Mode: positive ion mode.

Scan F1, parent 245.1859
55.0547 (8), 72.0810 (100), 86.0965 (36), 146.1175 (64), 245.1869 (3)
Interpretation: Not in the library, but it fragments like Valylproline (CC(C)C(N)C(=O)N1CCCC1C(=O)O) offset by +30.0470 = +C2H6. (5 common, 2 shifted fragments) That gives C12H24N2O3 ([M+H]+). The scaffold is a hypothesis. RT 2.7 min.
Peak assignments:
  245.1869: C12H25N2O3+ precursor
  146.1175: C7H16NO2+ (loss of C5H9NO)
  86.0965: C5H12N+
  72.0810: C4H10N+
  55.0547: C4H7+

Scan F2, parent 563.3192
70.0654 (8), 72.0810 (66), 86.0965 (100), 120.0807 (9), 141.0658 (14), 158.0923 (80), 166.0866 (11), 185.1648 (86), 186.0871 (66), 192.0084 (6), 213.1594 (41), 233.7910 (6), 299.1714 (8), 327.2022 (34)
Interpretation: Ion C27H43N6O7+, likely [M+H]+ of C27H42N6O7; structure open. (p = 0.92). RT 2.9 min.
Peak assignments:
  327.2022: C15H27N4O4+
  299.1714: C13H23N4O4+
  213.1594: C11H21N2O2+
  186.0871: C7H12N3O3+
  185.1648: C10H21N2O+
  166.0866: C9H12NO2+
  158.0923: C6H12N3O2+
  141.0658: C6H9N2O2+
  120.0807: C8H10N+
  86.0965: C5H12N+
  72.0810: C4H10N+
  70.0654: C4H8N+

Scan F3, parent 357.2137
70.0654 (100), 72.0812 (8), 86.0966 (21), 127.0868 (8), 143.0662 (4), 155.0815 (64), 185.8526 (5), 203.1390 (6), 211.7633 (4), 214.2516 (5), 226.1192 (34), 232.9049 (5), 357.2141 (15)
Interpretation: Ion C16H29N4O5+, likely [M+H]+ of C16H28N4O5; structure open. Likely class: Polypeptides. (p = 0.98). RT 3.0 min.
Ranked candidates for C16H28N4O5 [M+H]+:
  CC(C)CC(NC(=O)C(C)NC(=O)CNC(=O)C1CCCN1)C(=O)O (in silico) (0.12)
  CCC(C)C(NC(=O)C(C)NC(=O)CNC(=O)C1CCCN1)C(=O)O (in silico) (0.06)
  other (0.82)
Peak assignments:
  357.2141: C16H29N4O5+ precursor
  226.1192: C10H16N3O3+
  203.1390: C9H19N2O3+
  155.0815: C7H11N2O2+
  127.0868: C6H11N2O+
  86.0966: C5H12N+
  72.0812: C4H10N+
  70.0654: C4H8N+

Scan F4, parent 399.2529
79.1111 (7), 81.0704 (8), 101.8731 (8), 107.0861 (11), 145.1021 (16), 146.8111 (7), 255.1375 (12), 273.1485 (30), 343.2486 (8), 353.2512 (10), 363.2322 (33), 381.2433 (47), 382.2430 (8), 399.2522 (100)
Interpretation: The ion is C25H35O4+. (p = 1.00). RT 4.2 min.
Peak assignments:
  399.2522: C25H35O4+ precursor
  381.2433: C25H33O3+ (loss of H2O)
  363.2322: C25H31O2+ (loss of 2 H2O)
  273.1485: C17H21O3+
  255.1375: C17H19O2+
  145.1021: C11H13+
  107.0861: C8H11+
  81.0704: C6H9+

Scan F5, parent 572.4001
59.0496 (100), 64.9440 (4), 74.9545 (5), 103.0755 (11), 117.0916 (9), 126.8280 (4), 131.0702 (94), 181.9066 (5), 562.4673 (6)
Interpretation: Ion C27H58NO11+, likely [M+NH4]+ of C27H54O11; structure open. (p = 0.98). RT 4.9 min.
Ranked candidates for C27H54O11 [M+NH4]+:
  CC(O)COC(C)COC(C)COC(C)COC(C)COC(C)COC(C)COC(C)COC(C)C(=O)O (in silico) (0.10)
  CC(O)COC(C)COC(C)COC(C)C(=O)OC(C)COC(C)COC(C)COC(C)COC(C)CO (0.08)
  CC(O)COC(C)COC(C)COC(C)COC(C)COC(C)COC(C)COC(C)COCCC(=O)O (0.07)
  other (0.75)
Peak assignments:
  131.0702: C6H11O3+
  117.0916: C6H13O2+
  103.0755: C5H11O2+
  59.0496: C3H7O+

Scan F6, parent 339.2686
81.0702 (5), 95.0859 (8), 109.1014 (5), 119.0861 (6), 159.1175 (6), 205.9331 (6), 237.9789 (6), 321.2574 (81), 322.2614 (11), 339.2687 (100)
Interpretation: Best ion formula, uncertain: C24H35O+. (p = 0.59). RT 5.7 min.
Peak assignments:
  339.2687: C24H35O+ precursor
  321.2574: C24H33+ (loss of H2O)
  159.1175: C12H15+
  119.0861: C9H11+
  109.1014: C8H13+
  95.0859: C7H11+
  81.0702: C6H9+

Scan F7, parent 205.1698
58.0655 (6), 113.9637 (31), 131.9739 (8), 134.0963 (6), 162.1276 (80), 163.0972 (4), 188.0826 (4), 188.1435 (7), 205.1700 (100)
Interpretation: Ion C13H21N2+, likely [M+H]+ of C13H20N2; structure open. (p = 0.97). RT 11.7 min.
Ranked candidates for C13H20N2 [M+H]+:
  1-(3,5-dimethylphenyl)-1,4-diazepane, Cc1cc(C)cc(N2CCCNCC2)c1 (0.09)
  1-(2,6-dimethylphenyl)-1,4-diazepane, Cc1cccc(C)c1N1CCCNCC1 (0.05)
  1-(3,4-dimethylphenyl)-1,4-diazepane, Cc1ccc(N2CCCNCC2)cc1C (0.05)
  other (0.81)
Peak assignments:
  205.1700: C13H21N2+ precursor
  188.1435: C13H18N+ (loss of NH3)
  162.1276: C11H16N+ (loss of C2H5N)
  134.0963: C9H12N+ (loss of C4H9N)
  58.0655: C3H8N+

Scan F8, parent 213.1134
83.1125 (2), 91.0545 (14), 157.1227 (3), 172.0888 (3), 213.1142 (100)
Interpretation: Ion C12H13N4+, likely [M+H]+ of C12H12N4; structure open. (p = 0.90). RT 11.8 min.
Ranked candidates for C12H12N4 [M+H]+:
  5-Amino-1-benzyl-3-methyl-1H-pyrazole-4-carbonitrile, Cc1nn(Cc2ccccc2)c(N)c1C#N (0.20)
  other (0.80)
Peak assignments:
  213.1142: C12H13N4+ precursor
  91.0545: C7H7+

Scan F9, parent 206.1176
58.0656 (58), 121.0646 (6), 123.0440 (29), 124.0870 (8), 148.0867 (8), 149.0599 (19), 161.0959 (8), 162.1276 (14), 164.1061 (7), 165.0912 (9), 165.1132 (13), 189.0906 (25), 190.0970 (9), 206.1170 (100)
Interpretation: The ion is C12H16NO2+. (p = 0.99). RT 11.8 min.
Peak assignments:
  206.1170: C12H16NO2+ precursor
  189.0906: C12H13O2+ (loss of NH3)
  165.0912: C10H13O2+ (loss of C2H3N)
  164.1061: C10H14NO+ (loss of C2H2O)
  162.1276: C11H16N+ (loss of CO2)
  161.0959: C11H13O+ (loss of CH3NO)
  149.0599: C9H9O2+ (loss of C3H7N)
  123.0440: C7H7O2+ (loss of C5H9N)
  121.0646: C8H9O+ (loss of C4H7NO)
  58.0656: C3H8N+

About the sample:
Organism or sample type: Rattus
Acquired on: Q Exactive
Preparation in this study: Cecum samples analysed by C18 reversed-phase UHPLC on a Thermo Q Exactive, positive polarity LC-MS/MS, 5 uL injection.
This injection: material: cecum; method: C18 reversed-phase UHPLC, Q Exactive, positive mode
Title: SEED - Rat Cecum
Tags: SEED, CMI, rat, cecum
Repository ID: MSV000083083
